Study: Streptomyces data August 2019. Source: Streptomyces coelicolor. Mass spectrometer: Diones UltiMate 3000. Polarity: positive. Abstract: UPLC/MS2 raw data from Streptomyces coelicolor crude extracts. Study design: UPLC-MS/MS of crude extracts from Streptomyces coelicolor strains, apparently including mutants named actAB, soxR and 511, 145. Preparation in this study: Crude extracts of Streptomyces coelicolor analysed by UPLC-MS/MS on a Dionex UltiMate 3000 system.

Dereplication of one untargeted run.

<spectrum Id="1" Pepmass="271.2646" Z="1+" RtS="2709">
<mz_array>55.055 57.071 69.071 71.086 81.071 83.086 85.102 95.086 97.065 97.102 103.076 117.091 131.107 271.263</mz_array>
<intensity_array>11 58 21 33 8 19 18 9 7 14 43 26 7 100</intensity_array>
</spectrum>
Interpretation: Likely formula C17H34O2 ([M+H]+, ion C17H35O2+). Confidence 0.99.
Annotated peaks: 55.055: C4H7+ | 57.071: C4H9+ | 69.071: C5H9+ | 71.086: C5H11+ | 81.071: C6H9+ (C11H26O2 lost) | 83.086: C6H11+ (C11H24O2 lost) | 85.102: C6H13+ (C11H22O2 lost) | 95.086: C7H11+ (C10H24O2 lost) | 97.065: C6H9O+ (C11H26O lost) | 97.102: C7H13+ (C10H22O2 lost) | 103.076: C5H11O2+ (C12H24 lost) | 117.091: C6H13O2+ (C11H22 lost) | 131.107: C7H15O2+ (C10H20 lost) | 271.263: C17H35O2+ (precursor)
Candidates for C17H34O2 [M+H]+, with the chance of each: Methyl hexadecanoate, CCCCCCCCCCCCCCCC(=O)OC: 38% | none of these: 62%

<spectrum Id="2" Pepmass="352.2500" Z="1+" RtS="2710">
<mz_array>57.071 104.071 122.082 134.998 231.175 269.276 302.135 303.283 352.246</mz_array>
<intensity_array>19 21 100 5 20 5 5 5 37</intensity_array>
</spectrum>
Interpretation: The ion is C20H34NO4+. Confidence 0.99.
Annotated peaks: 57.071: C4H9+ | 104.071: C4H10NO2+ | 122.082: C4H12NO3+ | 231.175: C16H23O+ (C4H11NO3 lost) | 352.246: C20H34NO4+ (precursor)

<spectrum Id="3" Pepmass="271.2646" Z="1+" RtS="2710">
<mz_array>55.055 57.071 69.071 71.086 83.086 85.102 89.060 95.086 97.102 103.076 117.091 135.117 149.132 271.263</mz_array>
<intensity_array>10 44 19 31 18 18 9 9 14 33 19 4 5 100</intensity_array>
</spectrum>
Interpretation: Likely formula C17H34O2 ([M+H]+, ion C17H35O2+). Class: Fatty Acyls. Confidence 0.98.
Annotated peaks: 55.055: C4H7+ | 57.071: C4H9+ | 69.071: C5H9+ | 71.086: C5H11+ | 83.086: C6H11+ (C11H24O2 lost) | 85.102: C6H13+ (C11H22O2 lost) | 95.086: C7H11+ (C10H24O2 lost) | 97.102: C7H13+ (C10H22O2 lost) | 103.076: C5H11O2+ (C12H24 lost) | 117.091: C6H13O2+ (C11H22 lost) | 135.117: C10H15+ (C7H20O2 lost) | 149.132: C11H17+ (C6H18O2 lost) | 271.263: C17H35O2+ (precursor)
Candidates for C17H34O2 [M+H]+, with the chance of each: Methyl hexadecanoate, CCCCCCCCCCCCCCCC(=O)OC: 38% | none of these: 62%

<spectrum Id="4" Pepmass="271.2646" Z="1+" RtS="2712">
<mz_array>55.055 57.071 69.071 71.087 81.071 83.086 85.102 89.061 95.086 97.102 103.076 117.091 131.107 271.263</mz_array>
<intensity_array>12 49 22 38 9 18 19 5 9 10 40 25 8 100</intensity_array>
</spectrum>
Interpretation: Likely formula C17H34O2 ([M+H]+, ion C17H35O2+). Class: Fatty Acyls. Confidence 0.99.
Annotated peaks: 55.055: C4H7+ | 57.071: C4H9+ | 69.071: C5H9+ | 71.087: C5H11+ | 81.071: C6H9+ (C11H26O2 lost) | 83.086: C6H11+ (C11H24O2 lost) | 85.102: C6H13+ (C11H22O2 lost) | 95.086: C7H11+ (C10H24O2 lost) | 97.102: C7H13+ (C10H22O2 lost) | 103.076: C5H11O2+ (C12H24 lost) | 117.091: C6H13O2+ (C11H22 lost) | 131.107: C7H15O2+ (C10H20 lost) | 271.263: C17H35O2+ (precursor)
Candidates for C17H34O2 [M+H]+, with the chance of each: Methyl hexadecanoate, CCCCCCCCCCCCCCCC(=O)OC: 38% | none of these: 62%

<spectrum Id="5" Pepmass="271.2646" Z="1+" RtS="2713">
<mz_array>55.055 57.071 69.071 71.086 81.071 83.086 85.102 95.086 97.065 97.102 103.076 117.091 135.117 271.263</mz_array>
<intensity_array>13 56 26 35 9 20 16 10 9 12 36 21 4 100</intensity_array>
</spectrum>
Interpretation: Likely formula C17H34O2 ([M+H]+, ion C17H35O2+). Class: Fatty Acyls. Confidence 0.98.
Annotated peaks: 55.055: C4H7+ | 57.071: C4H9+ | 69.071: C5H9+ | 71.086: C5H11+ | 81.071: C6H9+ (C11H26O2 lost) | 83.086: C6H11+ (C11H24O2 lost) | 85.102: C6H13+ (C11H22O2 lost) | 95.086: C7H11+ (C10H24O2 lost) | 97.065: C6H9O+ (C11H26O lost) | 97.102: C7H13+ (C10H22O2 lost) | 103.076: C5H11O2+ (C12H24 lost) | 117.091: C6H13O2+ (C11H22 lost) | 135.117: C10H15+ (C7H20O2 lost) | 271.263: C17H35O2+ (precursor)
Candidates for C17H34O2 [M+H]+, with the chance of each: Methyl hexadecanoate, CCCCCCCCCCCCCCCC(=O)OC: 38% | none of these: 62%

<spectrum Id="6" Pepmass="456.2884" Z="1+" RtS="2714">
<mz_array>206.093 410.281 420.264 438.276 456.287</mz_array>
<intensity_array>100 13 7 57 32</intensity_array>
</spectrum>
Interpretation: Not annotated.

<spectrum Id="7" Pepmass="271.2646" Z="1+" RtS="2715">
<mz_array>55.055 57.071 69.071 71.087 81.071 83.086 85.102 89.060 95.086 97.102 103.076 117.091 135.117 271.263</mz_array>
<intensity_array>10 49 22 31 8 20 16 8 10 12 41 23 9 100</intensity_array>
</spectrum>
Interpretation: Likely formula C17H34O2 ([M+H]+, ion C17H35O2+). Class: Fatty Acyls. Confidence 0.99.
Annotated peaks: 55.055: C4H7+ | 57.071: C4H9+ | 69.071: C5H9+ | 71.087: C5H11+ | 81.071: C6H9+ (C11H26O2 lost) | 83.086: C6H11+ (C11H24O2 lost) | 85.102: C6H13+ (C11H22O2 lost) | 95.086: C7H11+ (C10H24O2 lost) | 97.102: C7H13+ (C10H22O2 lost) | 103.076: C5H11O2+ (C12H24 lost) | 117.091: C6H13O2+ (C11H22 lost) | 135.117: C10H15+ (C7H20O2 lost) | 271.263: C17H35O2+ (precursor)
Candidates for C17H34O2 [M+H]+, with the chance of each: Methyl hexadecanoate, CCCCCCCCCCCCCCCC(=O)OC: 38% | none of these: 62%

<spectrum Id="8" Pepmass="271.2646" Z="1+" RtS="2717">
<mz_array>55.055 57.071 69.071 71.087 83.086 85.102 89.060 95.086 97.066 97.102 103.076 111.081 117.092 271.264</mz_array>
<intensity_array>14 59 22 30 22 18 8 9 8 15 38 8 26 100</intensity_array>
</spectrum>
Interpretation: Likely formula C17H34O2 ([M+H]+, ion C17H35O2+). Class: Fatty Acyls. Confidence 0.99.
Annotated peaks: 55.055: C4H7+ | 57.071: C4H9+ | 69.071: C5H9+ | 71.087: C5H11+ | 83.086: C6H11+ (C11H24O2 lost) | 85.102: C6H13+ (C11H22O2 lost) | 95.086: C7H11+ (C10H24O2 lost) | 97.066: C6H9O+ (C11H26O lost) | 97.102: C7H13+ (C10H22O2 lost) | 103.076: C5H11O2+ (C12H24 lost) | 111.081: C7H11O+ (C10H24O lost) | 117.092: C6H13O2+ (C11H22 lost) | 271.264: C17H35O2+ (precursor)
Candidates for C17H34O2 [M+H]+, with the chance of each: Methyl hexadecanoate, CCCCCCCCCCCCCCCC(=O)OC: 38% | none of these: 62%

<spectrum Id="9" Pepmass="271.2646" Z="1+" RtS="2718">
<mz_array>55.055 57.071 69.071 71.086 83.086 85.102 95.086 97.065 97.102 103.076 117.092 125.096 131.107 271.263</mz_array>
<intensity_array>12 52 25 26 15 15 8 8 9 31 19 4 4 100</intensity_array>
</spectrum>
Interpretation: Likely formula C17H34O2 ([M+H]+, ion C17H35O2+). Class: Fatty Acyls. Confidence 0.99.
Annotated peaks: 55.055: C4H7+ | 57.071: C4H9+ | 69.071: C5H9+ | 71.086: C5H11+ | 83.086: C6H11+ (C11H24O2 lost) | 85.102: C6H13+ (C11H22O2 lost) | 95.086: C7H11+ (C10H24O2 lost) | 97.065: C6H9O+ (C11H26O lost) | 97.102: C7H13+ (C10H22O2 lost) | 103.076: C5H11O2+ (C12H24 lost) | 117.092: C6H13O2+ (C11H22 lost) | 125.096: C8H13O+ (C9H22O lost) | 131.107: C7H15O2+ (C10H20 lost) | 271.263: C17H35O2+ (precursor)
Candidates for C17H34O2 [M+H]+, with the chance of each: Methyl hexadecanoate, CCCCCCCCCCCCCCCC(=O)OC: 38% | none of these: 62%

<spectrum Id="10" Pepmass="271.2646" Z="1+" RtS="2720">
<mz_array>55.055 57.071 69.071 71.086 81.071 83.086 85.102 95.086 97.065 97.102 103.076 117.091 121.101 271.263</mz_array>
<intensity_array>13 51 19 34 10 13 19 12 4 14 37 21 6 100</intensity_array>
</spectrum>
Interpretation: Likely formula C17H34O2 ([M+H]+, ion C17H35O2+). Class: Fatty Acyls. Confidence 0.99.
Annotated peaks: 55.055: C4H7+ | 57.071: C4H9+ | 69.071: C5H9+ | 71.086: C5H11+ | 81.071: C6H9+ (C11H26O2 lost) | 83.086: C6H11+ (C11H24O2 lost) | 85.102: C6H13+ (C11H22O2 lost) | 95.086: C7H11+ (C10H24O2 lost) | 97.065: C6H9O+ (C11H26O lost) | 97.102: C7H13+ (C10H22O2 lost) | 103.076: C5H11O2+ (C12H24 lost) | 117.091: C6H13O2+ (C11H22 lost) | 121.101: C9H13+ (C8H22O2 lost) | 271.263: C17H35O2+ (precursor)
Candidates for C17H34O2 [M+H]+, with the chance of each: Methyl hexadecanoate, CCCCCCCCCCCCCCCC(=O)OC: 38% | none of these: 62%

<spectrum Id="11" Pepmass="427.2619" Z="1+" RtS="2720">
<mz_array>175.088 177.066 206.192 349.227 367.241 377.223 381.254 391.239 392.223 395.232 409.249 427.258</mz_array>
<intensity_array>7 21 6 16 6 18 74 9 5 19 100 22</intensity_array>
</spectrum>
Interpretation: Not annotated.

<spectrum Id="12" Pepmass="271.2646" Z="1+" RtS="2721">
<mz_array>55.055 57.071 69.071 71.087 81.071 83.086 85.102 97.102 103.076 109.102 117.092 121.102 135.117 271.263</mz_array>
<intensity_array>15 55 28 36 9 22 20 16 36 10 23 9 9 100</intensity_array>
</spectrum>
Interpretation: Likely formula C17H34O2 ([M+H]+, ion C17H35O2+). Class: Fatty Acyls. Confidence 0.98.
Annotated peaks: 55.055: C4H7+ | 57.071: C4H9+ | 69.071: C5H9+ | 71.087: C5H11+ | 81.071: C6H9+ (C11H26O2 lost) | 83.086: C6H11+ (C11H24O2 lost) | 85.102: C6H13+ (C11H22O2 lost) | 97.102: C7H13+ (C10H22O2 lost) | 103.076: C5H11O2+ (C12H24 lost) | 109.102: C8H13+ (C9H22O2 lost) | 117.092: C6H13O2+ (C11H22 lost) | 121.102: C9H13+ (C8H22O2 lost) | 135.117: C10H15+ (C7H20O2 lost) | 271.263: C17H35O2+ (precursor)
Candidates for C17H34O2 [M+H]+, with the chance of each: Methyl hexadecanoate, CCCCCCCCCCCCCCCC(=O)OC: 38% | none of these: 62%

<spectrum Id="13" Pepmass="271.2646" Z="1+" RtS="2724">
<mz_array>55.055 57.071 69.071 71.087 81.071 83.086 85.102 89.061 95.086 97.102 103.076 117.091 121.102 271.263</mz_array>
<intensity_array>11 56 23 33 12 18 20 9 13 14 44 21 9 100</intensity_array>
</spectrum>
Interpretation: Likely formula C17H34O2 ([M+H]+, ion C17H35O2+). Class: Fatty Acyls. Confidence 0.99.
Annotated peaks: 55.055: C4H7+ | 57.071: C4H9+ | 69.071: C5H9+ | 71.087: C5H11+ | 81.071: C6H9+ (C11H26O2 lost) | 83.086: C6H11+ (C11H24O2 lost) | 85.102: C6H13+ (C11H22O2 lost) | 95.086: C7H11+ (C10H24O2 lost) | 97.102: C7H13+ (C10H22O2 lost) | 103.076: C5H11O2+ (C12H24 lost) | 117.091: C6H13O2+ (C11H22 lost) | 121.102: C9H13+ (C8H22O2 lost) | 271.263: C17H35O2+ (precursor)
Candidates for C17H34O2 [M+H]+, with the chance of each: Methyl hexadecanoate, CCCCCCCCCCCCCCCC(=O)OC: 38% | none of these: 62%

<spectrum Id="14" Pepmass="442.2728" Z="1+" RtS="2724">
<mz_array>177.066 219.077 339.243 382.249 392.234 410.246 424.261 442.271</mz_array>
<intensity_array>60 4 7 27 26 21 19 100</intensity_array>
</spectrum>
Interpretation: No confident match or formula.

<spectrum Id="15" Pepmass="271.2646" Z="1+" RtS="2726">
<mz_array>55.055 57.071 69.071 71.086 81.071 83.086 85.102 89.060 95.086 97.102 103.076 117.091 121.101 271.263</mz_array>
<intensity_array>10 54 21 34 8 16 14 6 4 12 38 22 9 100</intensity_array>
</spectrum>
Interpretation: Likely formula C17H34O2 ([M+H]+, ion C17H35O2+). Confidence 0.99.
Annotated peaks: 55.055: C4H7+ | 57.071: C4H9+ | 69.071: C5H9+ | 71.086: C5H11+ | 81.071: C6H9+ (C11H26O2 lost) | 83.086: C6H11+ (C11H24O2 lost) | 85.102: C6H13+ (C11H22O2 lost) | 95.086: C7H11+ (C10H24O2 lost) | 97.102: C7H13+ (C10H22O2 lost) | 103.076: C5H11O2+ (C12H24 lost) | 117.091: C6H13O2+ (C11H22 lost) | 121.101: C9H13+ (C8H22O2 lost) | 271.263: C17H35O2+ (precursor)
Candidates for C17H34O2 [M+H]+, with the chance of each: Methyl hexadecanoate, CCCCCCCCCCCCCCCC(=O)OC: 38% | none of these: 62%

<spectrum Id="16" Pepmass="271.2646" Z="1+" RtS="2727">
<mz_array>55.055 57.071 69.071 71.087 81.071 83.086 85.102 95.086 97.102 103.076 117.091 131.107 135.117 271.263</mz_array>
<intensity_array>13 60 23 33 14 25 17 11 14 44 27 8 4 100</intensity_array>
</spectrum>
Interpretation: Likely formula C17H34O2 ([M+H]+, ion C17H35O2+). Class: Fatty Acyls. Confidence 0.99.
Annotated peaks: 55.055: C4H7+ | 57.071: C4H9+ | 69.071: C5H9+ | 71.087: C5H11+ | 81.071: C6H9+ (C11H26O2 lost) | 83.086: C6H11+ (C11H24O2 lost) | 85.102: C6H13+ (C11H22O2 lost) | 95.086: C7H11+ (C10H24O2 lost) | 97.102: C7H13+ (C10H22O2 lost) | 103.076: C5H11O2+ (C12H24 lost) | 117.091: C6H13O2+ (C11H22 lost) | 131.107: C7H15O2+ (C10H20 lost) | 135.117: C10H15+ (C7H20O2 lost) | 271.263: C17H35O2+ (precursor)
Candidates for C17H34O2 [M+H]+, with the chance of each: Methyl hexadecanoate, CCCCCCCCCCCCCCCC(=O)OC: 38% | none of these: 62%

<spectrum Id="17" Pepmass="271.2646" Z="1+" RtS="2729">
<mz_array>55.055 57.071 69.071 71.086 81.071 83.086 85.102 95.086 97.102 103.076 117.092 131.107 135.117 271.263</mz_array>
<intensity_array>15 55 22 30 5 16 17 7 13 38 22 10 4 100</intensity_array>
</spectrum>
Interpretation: Likely formula C17H34O2 ([M+H]+, ion C17H35O2+). Class: Fatty Acyls. Confidence 0.98.
Annotated peaks: 55.055: C4H7+ | 57.071: C4H9+ | 69.071: C5H9+ | 71.086: C5H11+ | 81.071: C6H9+ (C11H26O2 lost) | 83.086: C6H11+ (C11H24O2 lost) | 85.102: C6H13+ (C11H22O2 lost) | 95.086: C7H11+ (C10H24O2 lost) | 97.102: C7H13+ (C10H22O2 lost) | 103.076: C5H11O2+ (C12H24 lost) | 117.092: C6H13O2+ (C11H22 lost) | 131.107: C7H15O2+ (C10H20 lost) | 135.117: C10H15+ (C7H20O2 lost) | 271.263: C17H35O2+ (precursor)
Candidates for C17H34O2 [M+H]+, with the chance of each: Methyl hexadecanoate, CCCCCCCCCCCCCCCC(=O)OC: 38% | none of these: 62%

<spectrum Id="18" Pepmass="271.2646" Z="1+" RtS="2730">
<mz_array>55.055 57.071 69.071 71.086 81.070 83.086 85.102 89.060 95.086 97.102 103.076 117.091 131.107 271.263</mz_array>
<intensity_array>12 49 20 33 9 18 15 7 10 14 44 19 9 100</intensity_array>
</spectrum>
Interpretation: Likely formula C17H34O2 ([M+H]+, ion C17H35O2+). Class: Fatty Acyls. Confidence 0.99.
Annotated peaks: 55.055: C4H7+ | 57.071: C4H9+ | 69.071: C5H9+ | 71.086: C5H11+ | 81.070: C6H9+ (C11H26O2 lost) | 83.086: C6H11+ (C11H24O2 lost) | 85.102: C6H13+ (C11H22O2 lost) | 95.086: C7H11+ (C10H24O2 lost) | 97.102: C7H13+ (C10H22O2 lost) | 103.076: C5H11O2+ (C12H24 lost) | 117.091: C6H13O2+ (C11H22 lost) | 131.107: C7H15O2+ (C10H20 lost) | 271.263: C17H35O2+ (precursor)
Candidates for C17H34O2 [M+H]+, with the chance of each: Methyl hexadecanoate, CCCCCCCCCCCCCCCC(=O)OC: 38% | none of these: 62%

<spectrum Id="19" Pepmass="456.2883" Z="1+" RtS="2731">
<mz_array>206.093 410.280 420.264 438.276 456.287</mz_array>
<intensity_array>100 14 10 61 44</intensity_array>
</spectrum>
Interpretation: Unknown.

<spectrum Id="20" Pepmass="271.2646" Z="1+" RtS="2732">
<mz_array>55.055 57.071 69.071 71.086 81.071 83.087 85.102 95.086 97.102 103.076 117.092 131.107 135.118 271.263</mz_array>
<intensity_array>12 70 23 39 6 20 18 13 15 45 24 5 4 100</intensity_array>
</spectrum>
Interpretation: Likely formula C17H34O2 ([M+H]+, ion C17H35O2+). Class: Fatty Acyls. Confidence 0.98.
Annotated peaks: 55.055: C4H7+ | 57.071: C4H9+ | 69.071: C5H9+ | 71.086: C5H11+ | 81.071: C6H9+ (C11H26O2 lost) | 83.087: C6H11+ (C11H24O2 lost) | 85.102: C6H13+ (C11H22O2 lost) | 95.086: C7H11+ (C10H24O2 lost) | 97.102: C7H13+ (C10H22O2 lost) | 103.076: C5H11O2+ (C12H24 lost) | 117.092: C6H13O2+ (C11H22 lost) | 131.107: C7H15O2+ (C10H20 lost) | 135.118: C10H15+ (C7H20O2 lost) | 271.263: C17H35O2+ (precursor)
Candidates for C17H34O2 [M+H]+, with the chance of each: Methyl hexadecanoate, CCCCCCCCCCCCCCCC(=O)OC: 38% | none of these: 62%
